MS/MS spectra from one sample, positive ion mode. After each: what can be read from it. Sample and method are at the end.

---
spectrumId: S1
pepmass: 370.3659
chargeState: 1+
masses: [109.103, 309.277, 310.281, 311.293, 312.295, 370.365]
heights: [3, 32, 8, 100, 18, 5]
The ion is C23H48NO2+. Estimated probability 0.97. Eluted at 6.6 min.
Peak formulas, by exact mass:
- 370.365: precursor
- 311.293: C20H39O2+ (C3H9N lost)

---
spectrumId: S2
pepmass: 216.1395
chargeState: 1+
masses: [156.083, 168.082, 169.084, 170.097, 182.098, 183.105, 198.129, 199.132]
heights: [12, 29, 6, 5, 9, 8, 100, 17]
Ion C14H18NO+, likely [M+H]+ of C14H17NO; structure open. Estimated probability 0.94. Eluted at 3.1 min.
Peak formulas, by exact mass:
- 198.129: C14H16N+ (H2O lost)
- 182.098: C13H12N+ (CH6O lost)
- 170.097: C12H12N+ (C2H6O lost)

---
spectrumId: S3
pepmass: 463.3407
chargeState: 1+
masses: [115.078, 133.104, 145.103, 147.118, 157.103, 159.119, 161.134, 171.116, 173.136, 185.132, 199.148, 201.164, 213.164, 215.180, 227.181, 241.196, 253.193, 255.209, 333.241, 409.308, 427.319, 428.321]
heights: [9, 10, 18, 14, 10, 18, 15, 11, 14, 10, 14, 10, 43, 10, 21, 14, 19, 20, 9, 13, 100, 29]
C28H48O6, [M+H-H2O]+, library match (level 2). SMILES COC(=O)C(CO)CCCC(C)C1CCC2C3C(O)CC4CC(O)CCC4(C)C3CC(O)C12C. Eluted at 5.7 min.
Peak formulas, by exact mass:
- 427.319: C28H43O3+ (2 H2O lost)
- 333.241: C21H33O3+
- 255.209: C19H27+
- 253.193: C19H25+
- 241.196: C18H25+
- 215.180: C16H23+
- 213.164: C16H21+
- 201.164: C15H21+
- 199.148: C15H19+
- 185.132: C14H17+
- 171.116: C13H15+
- 161.134: C12H17+
- 147.118: C11H15+

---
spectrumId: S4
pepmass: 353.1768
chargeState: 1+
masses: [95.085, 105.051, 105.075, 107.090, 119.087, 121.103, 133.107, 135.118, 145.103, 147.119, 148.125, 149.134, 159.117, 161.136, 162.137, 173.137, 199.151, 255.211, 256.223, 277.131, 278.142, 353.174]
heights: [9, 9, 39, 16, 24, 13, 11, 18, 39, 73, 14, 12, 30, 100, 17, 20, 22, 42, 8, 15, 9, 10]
The ion is C19H29O4S+. Class: Steroids and steroid derivatives. Estimated probability 0.97. Eluted at 4.0 min.
Peak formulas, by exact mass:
- 353.174: precursor
- 255.211: C19H27+ (H2O4S lost)
- 199.151: C12H23S+
- 173.137: C10H21S+
- 161.136: C9H21S+
- 159.117: C12H15+
- 147.119: C8H19S+
- 145.103: C8H17S+
- 95.085: C7H11+

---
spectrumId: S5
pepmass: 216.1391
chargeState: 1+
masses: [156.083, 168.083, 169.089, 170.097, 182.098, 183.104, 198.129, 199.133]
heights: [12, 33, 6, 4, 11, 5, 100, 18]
Ion C14H18NO+, likely [M+H]+ of C14H17NO; structure open. Estimated probability 0.94. Eluted at 3.7 min.
Peak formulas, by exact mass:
- 198.129: C14H16N+ (H2O lost)
- 170.097: C12H12N+ (C2H6O lost)

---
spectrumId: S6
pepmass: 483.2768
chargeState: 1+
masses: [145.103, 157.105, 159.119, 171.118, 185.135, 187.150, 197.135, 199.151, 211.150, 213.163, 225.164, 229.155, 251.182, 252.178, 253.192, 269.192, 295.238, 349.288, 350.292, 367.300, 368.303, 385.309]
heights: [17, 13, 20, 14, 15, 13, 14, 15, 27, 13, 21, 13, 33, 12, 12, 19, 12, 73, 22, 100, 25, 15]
The ion is C26H43O6S+. Estimated probability 0.96. Eluted at 4.2 min.
Peak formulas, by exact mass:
- 385.309: C26H41O2+ (H2O4S lost)
- 367.300: C23H43OS+
- 251.182: C16H27S+
- 225.164: C17H21+
- 213.163: C16H21+
- 211.150: C13H23S+
- 199.151: C12H23S+
- 197.135: C12H21S+
- 185.135: C11H21S+
- 171.118: C13H15+
- 159.119: C9H19S+
- 157.105: C9H17S+
- 145.103: C8H17S+

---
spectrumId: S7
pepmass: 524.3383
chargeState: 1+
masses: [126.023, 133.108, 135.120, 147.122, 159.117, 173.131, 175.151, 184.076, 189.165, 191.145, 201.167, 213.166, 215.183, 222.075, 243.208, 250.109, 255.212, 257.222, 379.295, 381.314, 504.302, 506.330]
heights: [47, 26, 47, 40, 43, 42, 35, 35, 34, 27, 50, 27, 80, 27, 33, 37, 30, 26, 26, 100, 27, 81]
Formula only (level 4): ion C29H50NO5S+; adduct uncertain. Eluted at 5.6 min.
Peak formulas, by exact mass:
- 506.330: C29H48NO4S+ (H2O lost)
- 381.314: C27H41O+
- 379.295: C27H39O+
- 243.208: C18H27+
- 222.075: C11H12NO4+
- 215.183: C13H27S+
- 213.166: C13H25S+
- 201.167: C12H25S+
- 184.076: C12H10NO+
- 175.151: C10H23S+
- 173.131: C13H17+
- 159.117: C12H15+
- 126.023: C2H8NO3S+

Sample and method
Source given for the study: animalia
MS platform: maXis
Preparation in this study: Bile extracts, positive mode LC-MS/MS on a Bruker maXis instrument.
Material: bile
Method: positive mode LC-MS/MS, maXis
Study: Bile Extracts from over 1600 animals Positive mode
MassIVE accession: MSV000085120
